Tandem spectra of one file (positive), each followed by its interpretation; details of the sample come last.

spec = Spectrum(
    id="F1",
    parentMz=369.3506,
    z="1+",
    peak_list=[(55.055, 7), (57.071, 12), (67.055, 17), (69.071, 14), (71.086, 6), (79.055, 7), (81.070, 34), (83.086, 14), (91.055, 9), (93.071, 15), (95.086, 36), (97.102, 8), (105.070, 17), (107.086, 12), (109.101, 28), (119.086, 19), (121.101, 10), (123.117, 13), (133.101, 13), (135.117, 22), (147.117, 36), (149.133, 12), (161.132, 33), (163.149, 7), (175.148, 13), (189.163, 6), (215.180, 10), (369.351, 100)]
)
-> Composition C27H45+; not identified further. Likely class: Steroids and steroid derivatives. Estimated probability 1.00. RT = 5.5 min.
Fragment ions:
- m/z 55.055 C4H7+
- m/z 57.071 C4H9+
- m/z 67.055 C5H7+
- m/z 69.071 C5H9+
- m/z 71.086 C5H11+
- m/z 79.055 C6H7+
- m/z 81.070 C6H9+
- m/z 83.086 C6H11+
- m/z 91.055 C7H7+
- m/z 93.071 C7H9+
- m/z 95.086 C7H11+
- m/z 97.102 C7H13+
- m/z 105.070 C8H9+
- m/z 107.086 C8H11+
- m/z 109.101 C8H13+
- m/z 119.086 C9H11+
- m/z 121.101 C9H13+
- m/z 123.117 C9H15+
- m/z 133.101 C10H13+
- m/z 135.117 C10H15+
- m/z 147.117 C11H15+
- m/z 149.133 C11H17+
- m/z 161.132 C12H17+
- m/z 163.149 C12H19+
- m/z 175.148 C13H19+
- m/z 215.180 C16H23+
- m/z 369.351 C27H45+ (precursor)

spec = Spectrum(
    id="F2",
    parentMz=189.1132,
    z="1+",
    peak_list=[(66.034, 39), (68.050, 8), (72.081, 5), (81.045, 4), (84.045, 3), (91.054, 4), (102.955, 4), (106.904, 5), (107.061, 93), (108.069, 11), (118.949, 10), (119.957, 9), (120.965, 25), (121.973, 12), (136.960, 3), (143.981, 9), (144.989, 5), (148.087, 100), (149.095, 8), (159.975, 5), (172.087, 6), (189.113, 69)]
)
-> Composition C10H13N4+; not identified further. Estimated probability 1.00. RT = 5.5 min.
Fragment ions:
- m/z 66.034 C4H4N+
- m/z 68.050 C4H6N+
- m/z 72.081 C4H10N+
- m/z 91.054 C7H7+ (C3H6N4 lost)
- m/z 107.061 C6H7N2+ (C4H6N2 lost)
- m/z 108.069 C6H8N2+•
- m/z 148.087 C8H10N3+ (C2H3N lost)
- m/z 172.087 C10H10N3+ (NH3 lost)
- m/z 189.113 C10H13N4+ (precursor)

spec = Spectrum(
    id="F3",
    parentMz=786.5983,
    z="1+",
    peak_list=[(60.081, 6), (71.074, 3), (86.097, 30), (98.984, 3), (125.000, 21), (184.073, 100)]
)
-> Level 3: PC 36:2 | C44H84NO8P | [M+H]+. Only the total of carbons and double bonds is known. RT = 5.5 min.
Fragment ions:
- m/z 60.081 C3H10N+
- m/z 86.097 C5H12N+
- m/z 125.000 C2H6O4P+
- m/z 184.073 C5H15NO4P+

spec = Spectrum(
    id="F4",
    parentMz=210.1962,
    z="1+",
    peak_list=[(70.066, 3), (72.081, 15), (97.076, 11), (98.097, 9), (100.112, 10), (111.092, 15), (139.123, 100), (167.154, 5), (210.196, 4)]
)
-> Composition C12H24N3+; not identified further. Estimated probability 0.98. RT = 5.5 min.
Fragment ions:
- m/z 72.081 C4H10N+
- m/z 97.076 C5H9N2+
- m/z 98.097 C6H12N+
- m/z 100.112 C6H14N+
- m/z 111.092 C6H11N2+ (C6H13N lost)
- m/z 139.123 C8H15N2+ (C4H9N lost)
- m/z 167.154 C10H19N2+ (C2H5N lost)
- m/z 210.196 C12H24N3+ (precursor)

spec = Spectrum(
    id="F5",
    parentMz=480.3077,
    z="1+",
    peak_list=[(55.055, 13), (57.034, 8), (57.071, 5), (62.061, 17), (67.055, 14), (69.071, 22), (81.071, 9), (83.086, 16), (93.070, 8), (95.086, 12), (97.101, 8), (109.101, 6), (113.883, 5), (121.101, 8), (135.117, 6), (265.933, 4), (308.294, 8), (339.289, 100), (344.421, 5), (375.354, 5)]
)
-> lysophosphatidylethanolamine; LPE 18:1; C23H46NO7P; [M+H]+. Double-bond position and branching are not determined. RT = 5.5 min.
Fragment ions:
- m/z 55.055 C4H7+
- m/z 57.034 C3H5O+
- m/z 57.071 C4H9+
- m/z 62.061 C2H8NO+
- m/z 67.055 C5H7+
- m/z 69.071 C5H9+
- m/z 81.071 C6H9+
- m/z 83.086 C6H11+
- m/z 93.070 C7H9+
- m/z 95.086 C7H11+
- m/z 97.101 C7H13+
- m/z 109.101 C8H13+
- m/z 121.101 C9H13+
- m/z 135.117 C10H15+
- m/z 308.294 C20H38NO+
- m/z 339.289 C21H39O3+

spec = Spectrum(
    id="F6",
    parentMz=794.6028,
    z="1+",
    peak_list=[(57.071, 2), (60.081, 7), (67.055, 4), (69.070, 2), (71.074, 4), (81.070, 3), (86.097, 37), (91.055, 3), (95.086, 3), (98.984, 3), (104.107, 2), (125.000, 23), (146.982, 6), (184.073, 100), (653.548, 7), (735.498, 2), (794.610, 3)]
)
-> [M+H]+ of PC O-38:5, C46H84NO7P. Estimated probability 0.94. RT = 5.5 min.
Fragment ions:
- m/z 60.081 C3H10N+
- m/z 86.097 C5H12N+
- m/z 125.000 C2H6O4P+
- m/z 184.073 C5H15NO4P+
- m/z 653.548 C36H78O7P+
- m/z 794.610 C46H85NO7P+ (precursor)

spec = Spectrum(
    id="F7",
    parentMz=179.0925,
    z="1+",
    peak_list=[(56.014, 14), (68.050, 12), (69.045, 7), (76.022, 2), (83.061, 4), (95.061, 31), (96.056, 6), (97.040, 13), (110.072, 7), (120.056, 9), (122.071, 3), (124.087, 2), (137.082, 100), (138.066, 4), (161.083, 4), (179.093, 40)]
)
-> Composition C8H11N4O+; not identified further. Likely class: Azoles. Estimated probability 1.00. RT = 5.5 min.
Fragment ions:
- m/z 56.014 C2H2NO+
- m/z 68.050 C4H6N+
- m/z 69.045 C3H5N2+
- m/z 95.061 C5H7N2+ (C3H4N2O lost)
- m/z 96.056 C4H6N3+ (C4H5NO lost)
- m/z 97.040 C4H5N2O+ (C4H6N2 lost)
- m/z 110.072 C5H8N3+ (C3H3NO lost)
- m/z 120.056 C6H6N3+ (C2H5NO lost)
- m/z 137.082 C6H9N4+ (C2H2O lost)
- m/z 138.066 C6H8N3O+ (C2H3N lost)
- m/z 179.093 C8H11N4O+ (precursor)

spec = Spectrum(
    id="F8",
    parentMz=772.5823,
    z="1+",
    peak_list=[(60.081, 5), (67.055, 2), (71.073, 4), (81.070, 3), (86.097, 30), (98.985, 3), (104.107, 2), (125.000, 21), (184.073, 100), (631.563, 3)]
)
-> Composition C43H83NO8P+; not identified further. Likely class: Glycerophospholipids. Estimated probability 0.99. RT = 5.5 min.
Fragment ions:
- m/z 60.081 C3H10N+
- m/z 86.097 C5H12N+
- m/z 125.000 C2H6O4P+
- m/z 184.073 C5H15NO4P+

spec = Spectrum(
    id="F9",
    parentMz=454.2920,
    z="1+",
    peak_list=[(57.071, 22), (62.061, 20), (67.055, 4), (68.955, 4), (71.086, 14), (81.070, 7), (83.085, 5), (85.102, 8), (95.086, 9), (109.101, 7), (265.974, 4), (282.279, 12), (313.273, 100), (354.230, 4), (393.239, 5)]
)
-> Level 3: LPE 16:0 | C21H44NO7P | [M+H]+. Branching and the place of the chain on the backbone are not determined. RT = 5.6 min.
Fragment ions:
- m/z 57.071 C4H9+
- m/z 62.061 C2H8NO+
- m/z 67.055 C5H7+
- m/z 71.086 C5H11+
- m/z 81.070 C6H9+
- m/z 83.085 C6H11+
- m/z 85.102 C6H13+
- m/z 95.086 C7H11+
- m/z 109.101 C8H13+
- m/z 282.279 C18H36NO+
- m/z 313.273 C19H37O3+
- m/z 393.239 C19H38O6P+ (C2H7NO lost)

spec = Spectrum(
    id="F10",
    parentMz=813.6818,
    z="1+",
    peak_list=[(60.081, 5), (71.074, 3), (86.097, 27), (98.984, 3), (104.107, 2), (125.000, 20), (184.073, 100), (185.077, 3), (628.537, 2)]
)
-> SM 42:2;O2, C47H93N2O6P, [M+H]+; sphingomyelin by its class-specific fragments. RT = 5.6 min.
Fragment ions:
- m/z 60.081 C3H10N+
- m/z 86.097 C5H12N+
- m/z 125.000 C2H6O4P+
- m/z 184.073 C5H15NO4P+

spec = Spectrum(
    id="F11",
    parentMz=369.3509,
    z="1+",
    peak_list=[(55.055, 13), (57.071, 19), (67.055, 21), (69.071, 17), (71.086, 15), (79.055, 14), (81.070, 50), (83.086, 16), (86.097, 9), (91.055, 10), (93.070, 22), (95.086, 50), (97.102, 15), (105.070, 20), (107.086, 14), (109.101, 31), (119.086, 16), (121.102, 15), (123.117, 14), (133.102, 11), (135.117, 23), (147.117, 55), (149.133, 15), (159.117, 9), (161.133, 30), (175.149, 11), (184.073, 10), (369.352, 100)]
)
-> Precursor ion composition C27H45+; no structure assigned. RT = 5.6 min.
Fragment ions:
- m/z 55.055 C4H7+
- m/z 57.071 C4H9+
- m/z 67.055 C5H7+
- m/z 69.071 C5H9+
- m/z 71.086 C5H11+
- m/z 79.055 C6H7+
- m/z 81.070 C6H9+
- m/z 83.086 C6H11+
- m/z 91.055 C7H7+
- m/z 93.070 C7H9+
- m/z 95.086 C7H11+
- m/z 97.102 C7H13+
- m/z 105.070 C8H9+
- m/z 107.086 C8H11+
- m/z 109.101 C8H13+
- m/z 119.086 C9H11+
- m/z 121.102 C9H13+
- m/z 123.117 C9H15+
- m/z 133.102 C10H13+
- m/z 135.117 C10H15+
- m/z 147.117 C11H15+
- m/z 149.133 C11H17+
- m/z 159.117 C12H15+
- m/z 161.133 C12H17+
- m/z 175.149 C13H19+
- m/z 369.352 C27H45+ (precursor)

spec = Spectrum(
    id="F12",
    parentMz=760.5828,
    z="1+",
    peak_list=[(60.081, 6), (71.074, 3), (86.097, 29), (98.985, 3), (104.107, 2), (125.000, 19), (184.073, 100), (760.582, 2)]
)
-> phosphatidylcholine; PC 34:1; C42H82NO8P; [M+H]+. RT = 5.7 min.
Fragment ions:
- m/z 60.081 C3H10N+
- m/z 86.097 C5H12N+
- m/z 125.000 C2H6O4P+
- m/z 184.073 C5H15NO4P+
- m/z 760.582 C42H83NO8P+ (precursor)

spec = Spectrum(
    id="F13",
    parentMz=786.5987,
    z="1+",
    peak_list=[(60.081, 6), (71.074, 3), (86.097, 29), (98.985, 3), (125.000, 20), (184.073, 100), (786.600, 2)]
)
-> PC 36:2, C44H84NO8P, [M+H]+; phosphatidylcholine by its class-specific fragments. Sum composition; the individual chains are not resolved. RT = 5.7 min.
Fragment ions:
- m/z 60.081 C3H10N+
- m/z 86.097 C5H12N+
- m/z 125.000 C2H6O4P+
- m/z 184.073 C5H15NO4P+
- m/z 786.600 C44H85NO8P+ (precursor)

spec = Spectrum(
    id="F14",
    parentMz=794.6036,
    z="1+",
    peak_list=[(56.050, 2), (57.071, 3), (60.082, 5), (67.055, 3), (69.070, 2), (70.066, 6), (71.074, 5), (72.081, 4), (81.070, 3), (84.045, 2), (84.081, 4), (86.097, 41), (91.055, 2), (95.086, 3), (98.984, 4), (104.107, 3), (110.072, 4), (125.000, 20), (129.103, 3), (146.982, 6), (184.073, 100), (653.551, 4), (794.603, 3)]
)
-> [M+H]+ of PC O-38:5, C46H84NO7P. Estimated probability 0.93. RT = 5.7 min.
Fragment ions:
- m/z 60.082 C3H10N+
- m/z 70.066 C4H8N+
- m/z 84.081 C5H10N+
- m/z 86.097 C5H12N+
- m/z 125.000 C2H6O4P+
- m/z 184.073 C5H15NO4P+
- m/z 794.603 C46H85NO7P+ (precursor)

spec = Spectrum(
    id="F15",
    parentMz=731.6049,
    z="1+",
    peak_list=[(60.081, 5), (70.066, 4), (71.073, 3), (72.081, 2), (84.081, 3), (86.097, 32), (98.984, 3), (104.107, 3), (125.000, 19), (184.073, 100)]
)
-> [M+H]+ of SM 36:1;O2, C41H83N2O6P (rule-based lipid annotation). Sum composition; the individual chains are not resolved. RT = 5.7 min.
Fragment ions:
- m/z 60.081 C3H10N+
- m/z 86.097 C5H12N+
- m/z 125.000 C2H6O4P+
- m/z 184.073 C5H15NO4P+

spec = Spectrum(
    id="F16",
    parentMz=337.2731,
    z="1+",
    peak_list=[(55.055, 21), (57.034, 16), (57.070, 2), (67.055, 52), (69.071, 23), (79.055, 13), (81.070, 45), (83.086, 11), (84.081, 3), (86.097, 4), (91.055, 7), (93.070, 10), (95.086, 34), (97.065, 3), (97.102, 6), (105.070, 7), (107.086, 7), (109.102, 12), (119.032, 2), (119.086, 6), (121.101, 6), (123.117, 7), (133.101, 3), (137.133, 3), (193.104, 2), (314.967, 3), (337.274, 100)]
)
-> Composition C21H37O3+; not identified further. Estimated probability 1.00. RT = 5.7 min.
Fragment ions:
- m/z 55.055 C4H7+
- m/z 57.034 C3H5O+
- m/z 57.070 C4H9+
- m/z 67.055 C5H7+
- m/z 69.071 C5H9+
- m/z 79.055 C6H7+
- m/z 81.070 C6H9+
- m/z 83.086 C6H11+
- m/z 91.055 C7H7+
- m/z 93.070 C7H9+
- m/z 95.086 C7H11+
- m/z 97.065 C6H9O+
- m/z 97.102 C7H13+
- m/z 105.070 C8H9+
- m/z 107.086 C8H11+
- m/z 109.102 C8H13+
- m/z 119.086 C9H11+
- m/z 121.101 C9H13+
- m/z 123.117 C9H15+
- m/z 133.101 C10H13+
- m/z 137.133 C10H17+
- m/z 337.274 C21H37O3+ (precursor)

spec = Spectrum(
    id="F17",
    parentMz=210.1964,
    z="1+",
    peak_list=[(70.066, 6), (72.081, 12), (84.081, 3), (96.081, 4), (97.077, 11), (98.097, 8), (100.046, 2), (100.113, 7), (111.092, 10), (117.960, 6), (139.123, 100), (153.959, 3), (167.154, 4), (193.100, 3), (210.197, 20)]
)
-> Composition C12H24N3+; not identified further. Estimated probability 0.98. RT = 5.7 min.
Fragment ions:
- m/z 70.066 C4H8N+
- m/z 72.081 C4H10N+
- m/z 97.077 C5H9N2+
- m/z 98.097 C6H12N+
- m/z 100.113 C6H14N+
- m/z 111.092 C6H11N2+ (C6H13N lost)
- m/z 139.123 C8H15N2+ (C4H9N lost)
- m/z 167.154 C10H19N2+ (C2H5N lost)
- m/z 210.197 C12H24N3+ (precursor)

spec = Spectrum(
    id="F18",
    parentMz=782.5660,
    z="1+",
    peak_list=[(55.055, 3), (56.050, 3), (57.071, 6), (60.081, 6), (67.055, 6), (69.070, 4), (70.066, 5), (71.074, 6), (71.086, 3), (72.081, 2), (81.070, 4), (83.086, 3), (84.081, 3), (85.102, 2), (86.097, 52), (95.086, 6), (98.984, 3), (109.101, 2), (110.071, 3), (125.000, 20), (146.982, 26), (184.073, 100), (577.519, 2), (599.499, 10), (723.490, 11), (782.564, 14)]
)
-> Composition C42H82NNaO8P+; not identified further. Likely class: Glycerophospholipids. Estimated probability 0.95. RT = 5.7 min.
Fragment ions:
- m/z 57.071 C4H9+
- m/z 60.081 C3H10N+
- m/z 67.055 C5H7+
- m/z 70.066 C4H8N+
- m/z 81.070 C6H9+
- m/z 86.097 C5H12N+
- m/z 95.086 C7H11+
- m/z 146.982 C2H5NaO4P+
- m/z 782.564 C42H82NNaO8P+ (precursor)

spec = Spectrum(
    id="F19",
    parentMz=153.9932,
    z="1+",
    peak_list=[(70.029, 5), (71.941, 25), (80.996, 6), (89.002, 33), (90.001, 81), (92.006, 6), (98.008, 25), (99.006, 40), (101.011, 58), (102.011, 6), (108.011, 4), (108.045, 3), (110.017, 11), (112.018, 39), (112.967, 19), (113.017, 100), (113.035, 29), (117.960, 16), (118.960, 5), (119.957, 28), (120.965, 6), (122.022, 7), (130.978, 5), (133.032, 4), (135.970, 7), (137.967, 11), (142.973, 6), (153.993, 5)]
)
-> No annotation. RT = 5.7 min

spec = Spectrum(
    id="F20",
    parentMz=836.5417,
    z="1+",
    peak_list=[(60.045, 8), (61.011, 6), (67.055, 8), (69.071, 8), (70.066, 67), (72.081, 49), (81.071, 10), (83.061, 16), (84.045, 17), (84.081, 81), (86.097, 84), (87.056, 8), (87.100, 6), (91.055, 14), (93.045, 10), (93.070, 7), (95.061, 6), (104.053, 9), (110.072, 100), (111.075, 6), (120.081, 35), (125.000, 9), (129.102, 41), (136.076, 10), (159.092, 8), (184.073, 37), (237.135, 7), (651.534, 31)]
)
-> Lipid: PS 40:6 (C46H78NO10P, [M+H]+). RT = 5.7 min.
Fragment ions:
- m/z 60.045 C2H6NO+
- m/z 67.055 C5H7+
- m/z 69.071 C5H9+
- m/z 70.066 C4H8N+
- m/z 72.081 C4H10N+
- m/z 81.071 C6H9+
- m/z 84.045 C4H6NO+
- m/z 84.081 C5H10N+
- m/z 91.055 C7H7+
- m/z 93.070 C7H9+
- m/z 120.081 C8H10N+
- m/z 136.076 C8H10NO+
- m/z 237.135 C10H21O6+

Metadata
Organism or sample type: Golden Syrian hamster
Mass spectrometer: Q Exactive Plus
Preparation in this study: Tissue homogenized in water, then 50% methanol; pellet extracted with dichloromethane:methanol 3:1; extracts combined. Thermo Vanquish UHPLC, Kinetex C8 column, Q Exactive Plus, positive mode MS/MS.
Material: gut
Method: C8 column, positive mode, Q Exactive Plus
Treatment: no antibiotics
Health: uninfected
Title: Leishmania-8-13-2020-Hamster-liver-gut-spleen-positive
